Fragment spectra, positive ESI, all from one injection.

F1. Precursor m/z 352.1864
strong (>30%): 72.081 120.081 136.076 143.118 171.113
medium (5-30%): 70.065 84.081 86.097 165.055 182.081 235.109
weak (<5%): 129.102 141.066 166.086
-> C17H26N3O5+; most likely C17H25N3O5 as [M+H]+. No structure assigned. Likely class: Polypeptides. It comes off at 1.0 min.
Structure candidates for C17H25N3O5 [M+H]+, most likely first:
- Ala-Val-Tyr, CC(N)C(=O)NC(C(=O)NC(Cc1ccc(O)cc1)C(=O)O)C(C)C, p=0.51
- Val-Ala-Tyr, CC(NC(=O)C(N)C(C)C)C(=O)NC(Cc1ccc(O)cc1)C(=O)O, p=0.10
- Gly-Leu-Tyr, CC(C)CC(NC(=O)CN)C(=O)NC(Cc1ccc(O)cc1)C(=O)O, p=0.08
- not listed, p=0.31

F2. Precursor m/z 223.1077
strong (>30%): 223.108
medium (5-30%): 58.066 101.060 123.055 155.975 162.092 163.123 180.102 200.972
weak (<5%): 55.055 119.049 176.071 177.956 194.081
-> Ion formula C11H15N2O3+; adduct and structure open. It comes off at 1.7 min.

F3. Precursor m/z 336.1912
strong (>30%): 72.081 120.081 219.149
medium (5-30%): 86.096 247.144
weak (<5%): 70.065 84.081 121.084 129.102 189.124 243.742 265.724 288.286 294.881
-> C17H26N3O4+; most likely C17H25N3O4 as [M+H]+. No structure assigned. It comes off at 1.7 min.
Structure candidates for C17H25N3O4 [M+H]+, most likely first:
- Phe-Val-Ala, CC(NC(=O)C(NC(=O)C(N)Cc1ccccc1)C(C)C)C(=O)O, p=0.45
- Phe-Ala-Val, CC(NC(=O)C(N)Cc1ccccc1)C(=O)NC(C(=O)O)C(C)C, p=0.08
- not listed, p=0.47

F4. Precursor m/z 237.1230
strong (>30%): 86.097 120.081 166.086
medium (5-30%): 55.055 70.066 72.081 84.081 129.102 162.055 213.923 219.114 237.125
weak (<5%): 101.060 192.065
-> C12H17N2O3+; most likely C12H16N2O3 as [M+H]+. No structure assigned. Likely class: Carboxylic acids and derivatives. It comes off at 1.5 min.
Structure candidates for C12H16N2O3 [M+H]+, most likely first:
- Ala-phe, CC(N)C(=O)NC(Cc1ccccc1)C(=O)O, p=0.26
- beta-Ala-Phe, NCCC(=O)NC(Cc1ccccc1)C(=O)O, p=0.05
- 2-[[2-(methylamino)acetyl]amino]-3-phenylpropanoic acid, CNCC(=O)NC(Cc1ccccc1)C(=O)O (in silico), p=0.03
- not listed, p=0.66

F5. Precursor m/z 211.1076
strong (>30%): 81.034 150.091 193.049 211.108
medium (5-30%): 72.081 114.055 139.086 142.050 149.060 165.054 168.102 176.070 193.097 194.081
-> Ion formula C10H15N2O3+; adduct and structure open. It comes off at 1.8 min.

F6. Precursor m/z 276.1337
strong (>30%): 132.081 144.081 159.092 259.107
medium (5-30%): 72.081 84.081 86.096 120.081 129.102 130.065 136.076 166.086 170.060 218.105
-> Ion formula C14H18N3O3+; adduct and structure open. Likely class: Carboxylic acids and derivatives. It comes off at 1.0 min.

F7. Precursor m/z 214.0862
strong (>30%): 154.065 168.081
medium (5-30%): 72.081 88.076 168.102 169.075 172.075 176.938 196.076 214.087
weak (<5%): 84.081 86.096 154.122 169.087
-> Ion formula C13H12NO2+; adduct and structure open. It comes off at 1.8 min.

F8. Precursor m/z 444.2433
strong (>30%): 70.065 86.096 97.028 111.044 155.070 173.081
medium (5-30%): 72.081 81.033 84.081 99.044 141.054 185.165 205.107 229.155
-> Ion formula C18H38NO11+; adduct and structure open. It comes off at 1.8 min.

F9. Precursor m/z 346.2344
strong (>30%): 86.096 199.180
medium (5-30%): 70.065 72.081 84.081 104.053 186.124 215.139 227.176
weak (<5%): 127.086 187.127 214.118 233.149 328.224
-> C16H32N3O5+; most likely C16H31N3O5 as [M+H]+. No structure assigned. It comes off at 1.8 min.

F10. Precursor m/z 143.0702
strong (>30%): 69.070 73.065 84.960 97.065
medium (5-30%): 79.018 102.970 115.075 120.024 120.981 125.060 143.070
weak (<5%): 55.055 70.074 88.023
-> Ion formula C7H11O3+; adduct and structure open. It comes off at 1.5 min.
Structure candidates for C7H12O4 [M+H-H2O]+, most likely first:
- pimelic acid, O=C(O)CCCCCC(=O)O, p=0.34
- not listed, p=0.66

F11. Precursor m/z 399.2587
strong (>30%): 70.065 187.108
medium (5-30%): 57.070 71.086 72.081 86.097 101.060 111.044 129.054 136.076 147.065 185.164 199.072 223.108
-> C19H35N4O5+; most likely C19H34N4O5 as [M+H]+. No structure assigned. Likely class: Polypeptides. It comes off at 1.4 min.
Structure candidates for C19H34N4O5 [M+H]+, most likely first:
- CC(C)CC(N)C(=O)NC(C(=O)N1CCCC1C(=O)NC(C)C(=O)O)C(C)C (in silico), p=0.06
- CCC(C)C(N)C(=O)NC(C(=O)N1CCCC1C(=O)NC(C)C(=O)O)C(C)C (in silico), p=0.04
- CCC(C)C(NC(=O)C(N)C(C)C)C(=O)N1CCCC1C(=O)NC(C)C(=O)O (in silico), p=0.04
- not listed, p=0.86

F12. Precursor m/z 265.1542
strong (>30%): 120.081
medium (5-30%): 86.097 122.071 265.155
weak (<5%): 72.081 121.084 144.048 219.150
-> Neutral formula C14H20N2O3 ([M+H]+); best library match Phenylalanylvaline, SMILES CC(C)C(NC(=O)C(N)Cc1ccccc1)C(=O)O. A positional isomer or stereoisomer could give the same spectrum. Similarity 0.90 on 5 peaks. It comes off at 1.4 min.

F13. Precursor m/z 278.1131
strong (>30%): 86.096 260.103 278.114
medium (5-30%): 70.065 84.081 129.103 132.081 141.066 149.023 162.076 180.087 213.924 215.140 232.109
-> Ion formula C13H16N3O4+; adduct and structure open. It comes off at 1.6 min.

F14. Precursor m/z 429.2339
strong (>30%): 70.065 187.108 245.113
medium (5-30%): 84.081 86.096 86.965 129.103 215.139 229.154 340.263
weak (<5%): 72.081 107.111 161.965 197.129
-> C19H33N4O7+; most likely C19H32N4O7 as [M+H]+. No structure assigned. It comes off at 1.4 min.

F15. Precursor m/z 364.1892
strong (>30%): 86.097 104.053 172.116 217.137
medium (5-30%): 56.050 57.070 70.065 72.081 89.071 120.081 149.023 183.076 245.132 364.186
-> C15H30N3O5S+; most likely C15H29N3O5S as [M+H]+. No structure assigned. It comes off at 1.2 min.

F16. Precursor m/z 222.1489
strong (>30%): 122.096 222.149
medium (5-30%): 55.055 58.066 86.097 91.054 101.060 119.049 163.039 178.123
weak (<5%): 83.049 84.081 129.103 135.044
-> Ion formula C13H20NO2+; adduct and structure open. It comes off at 1.1 min.

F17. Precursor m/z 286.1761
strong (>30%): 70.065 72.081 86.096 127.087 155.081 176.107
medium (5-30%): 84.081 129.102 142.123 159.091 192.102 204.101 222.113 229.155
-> C13H24N3O4+; most likely C13H23N3O4 as [M+H]+. No structure assigned. It comes off at 1.3 min.
Structure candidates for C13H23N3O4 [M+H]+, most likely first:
- Gly-Pro-Ile, CCC(C)C(NC(=O)C1CCCN1C(=O)CN)C(=O)O, p=0.15
- Gly-Pro-Leu, CC(C)CC(NC(=O)C1CCCN1C(=O)CN)C(=O)O, p=0.10
- not listed, p=0.75

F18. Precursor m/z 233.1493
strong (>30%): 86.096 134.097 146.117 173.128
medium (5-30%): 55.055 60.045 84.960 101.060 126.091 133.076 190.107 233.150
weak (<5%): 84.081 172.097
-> C10H21N2O4+; most likely C10H20N2O4 as [M+H]+. No structure assigned. It comes off at 1.6 min.
Structure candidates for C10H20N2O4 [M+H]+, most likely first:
- CCC(C)C(NC(=O)C(N)CO)C(=O)OC (in silico), p=0.12
- not listed, p=0.88

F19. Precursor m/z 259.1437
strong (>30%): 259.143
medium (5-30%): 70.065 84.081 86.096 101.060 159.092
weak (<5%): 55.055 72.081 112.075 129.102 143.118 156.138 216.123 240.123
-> C15H19N2O2+; most likely C15H18N2O2 as [M+H]+. No structure assigned. It comes off at 1.8 min.

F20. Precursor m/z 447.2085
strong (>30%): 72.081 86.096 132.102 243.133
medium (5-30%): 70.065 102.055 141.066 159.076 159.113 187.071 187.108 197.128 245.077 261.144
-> C18H31N4O9+; most likely C18H30N4O9 as [M+H]+. No structure assigned. It comes off at 1.2 min.

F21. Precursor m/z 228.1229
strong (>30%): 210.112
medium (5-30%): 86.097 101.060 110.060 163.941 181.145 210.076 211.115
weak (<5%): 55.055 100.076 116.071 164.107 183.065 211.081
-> C11H18NO4+; most likely C11H17NO4 as [M+H]+. No structure assigned. It comes off at 1.3 min.

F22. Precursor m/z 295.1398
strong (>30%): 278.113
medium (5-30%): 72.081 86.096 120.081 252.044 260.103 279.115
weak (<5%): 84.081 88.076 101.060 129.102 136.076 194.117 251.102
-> C13H19N4O4+; most likely C13H15N3O4 as [M+NH4]+. No structure assigned. It comes off at 1.6 min.

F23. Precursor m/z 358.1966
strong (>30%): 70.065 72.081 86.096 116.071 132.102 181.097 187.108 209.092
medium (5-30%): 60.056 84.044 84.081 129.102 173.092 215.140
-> C16H28N3O6+; most likely C16H27N3O6 as [M+H]+. No structure assigned. It comes off at 1.1 min.
Structure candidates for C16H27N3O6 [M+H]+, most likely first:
- Pro-Glu-Ile, CCC(C)C(NC(=O)C(CCC(=O)O)NC(=O)C1CCCN1)C(=O)O, p=0.12
- Glu-Ile-Pro, CCC(C)C(NC(=O)C(N)CCC(=O)O)C(=O)N1CCCC1C(=O)O, p=0.03
- not listed, p=0.85

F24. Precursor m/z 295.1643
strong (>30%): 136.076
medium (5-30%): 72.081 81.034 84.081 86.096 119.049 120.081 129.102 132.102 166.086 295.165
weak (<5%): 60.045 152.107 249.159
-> Formula C15H22N2O4, ion [M+H]+. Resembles H-Tyr-Leu-OH (CC(C)CC(NC(=O)C(N)Cc1ccc(O)cc1)C(=O)O) but not peak for peak; possibly an isomer. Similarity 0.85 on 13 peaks. It comes off at 1.4 min.

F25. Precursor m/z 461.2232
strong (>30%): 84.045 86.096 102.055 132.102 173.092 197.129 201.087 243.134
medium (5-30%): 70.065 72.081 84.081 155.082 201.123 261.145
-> C19H33N4O9+; most likely C19H32N4O9 as [M+H]+. No structure assigned. Likely class: Polypeptides. It comes off at 1.3 min.

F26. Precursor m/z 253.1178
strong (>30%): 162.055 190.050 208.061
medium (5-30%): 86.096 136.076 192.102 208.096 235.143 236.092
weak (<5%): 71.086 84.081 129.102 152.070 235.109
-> Ion formula C12H17N2O4+; adduct and structure open. It comes off at 1.5 min.

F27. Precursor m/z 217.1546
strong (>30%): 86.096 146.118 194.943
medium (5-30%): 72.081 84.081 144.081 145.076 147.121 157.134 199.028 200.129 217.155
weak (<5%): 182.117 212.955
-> C10H21N2O3+; most likely C10H20N2O3 as [M+H]+. No structure assigned. It comes off at 1.7 min.

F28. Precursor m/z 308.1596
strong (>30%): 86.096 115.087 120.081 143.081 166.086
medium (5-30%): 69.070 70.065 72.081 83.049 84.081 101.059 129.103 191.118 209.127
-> C15H22N3O4+; most likely C15H21N3O4 as [M+H]+. No structure assigned. It comes off at 1.4 min.

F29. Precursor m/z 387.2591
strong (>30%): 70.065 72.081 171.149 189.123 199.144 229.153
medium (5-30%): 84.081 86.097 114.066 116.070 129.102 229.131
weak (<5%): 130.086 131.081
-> C18H35N4O5+; most likely C18H34N4O5 as [M+H]+. No structure assigned. It comes off at 1.3 min.
Structure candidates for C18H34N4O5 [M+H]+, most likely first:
- CC(NC(=O)C(NC(=O)C(NC(=O)C(N)C(C)C)C(C)C)C(C)C)C(=O)O (in silico), p=0.14
- not listed, p=0.86

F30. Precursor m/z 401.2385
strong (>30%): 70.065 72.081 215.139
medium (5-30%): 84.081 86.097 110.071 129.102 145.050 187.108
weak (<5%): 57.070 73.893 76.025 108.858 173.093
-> C18H33N4O6+; most likely C18H32N4O6 as [M+H]+. No structure assigned. It comes off at 1.1 min.
Structure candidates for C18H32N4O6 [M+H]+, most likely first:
- CC(C)C(N)C(=O)NC(CO)C(=O)N1CCCC1C(=O)NC(C(=O)O)C(C)C (in silico), p=0.07
- CC(C)C(NC(=O)C1CCCN1C(=O)C(NC(=O)C(N)CO)C(C)C)C(=O)O (in silico), p=0.04
- not listed, p=0.89

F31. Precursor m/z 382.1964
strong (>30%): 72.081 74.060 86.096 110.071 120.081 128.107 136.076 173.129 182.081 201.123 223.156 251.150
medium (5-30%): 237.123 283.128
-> C18H28N3O6+; most likely C18H27N3O6 as [M+H]+. No structure assigned. It comes off at 1.2 min.
Structure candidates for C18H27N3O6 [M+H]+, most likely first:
- Val-Thr-Tyr, CC(C)C(N)C(=O)NC(C(=O)NC(Cc1ccc(O)cc1)C(=O)O)C(C)O, p=0.52
- Thr-Val-Tyr, CC(C)C(NC(=O)C(N)C(C)O)C(=O)NC(Cc1ccc(O)cc1)C(=O)O, p=0.03
- not listed, p=0.45

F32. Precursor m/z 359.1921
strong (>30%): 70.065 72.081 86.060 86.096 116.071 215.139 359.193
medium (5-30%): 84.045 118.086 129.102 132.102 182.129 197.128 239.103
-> C15H27N4O6+; most likely C15H26N4O6 as [M+H]+. No structure assigned. It comes off at 1.8 min.

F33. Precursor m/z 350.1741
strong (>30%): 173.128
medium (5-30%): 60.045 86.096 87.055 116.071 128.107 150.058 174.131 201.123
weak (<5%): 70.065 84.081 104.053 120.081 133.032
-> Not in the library, but it fragments like Leu-met (CSCCC(NC(=O)C(N)CC(C)C)C(=O)O) offset by +87.0320 = +C3H5NO2. Ion C14H28N3O5S+, neutral C14H27N3O5S. The scaffold is a hypothesis. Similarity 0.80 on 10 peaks. It comes off at 1.8 min.

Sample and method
Sample origin: Homo sapiens
Mass spectrometer: Q Exactive
Material: stool
Treatment: stored dry (no buffer)
Method: C18 RP UHPLC positive, Q Exactive
Dataset: Neurogerm Core buffer-stored samples.
Keywords: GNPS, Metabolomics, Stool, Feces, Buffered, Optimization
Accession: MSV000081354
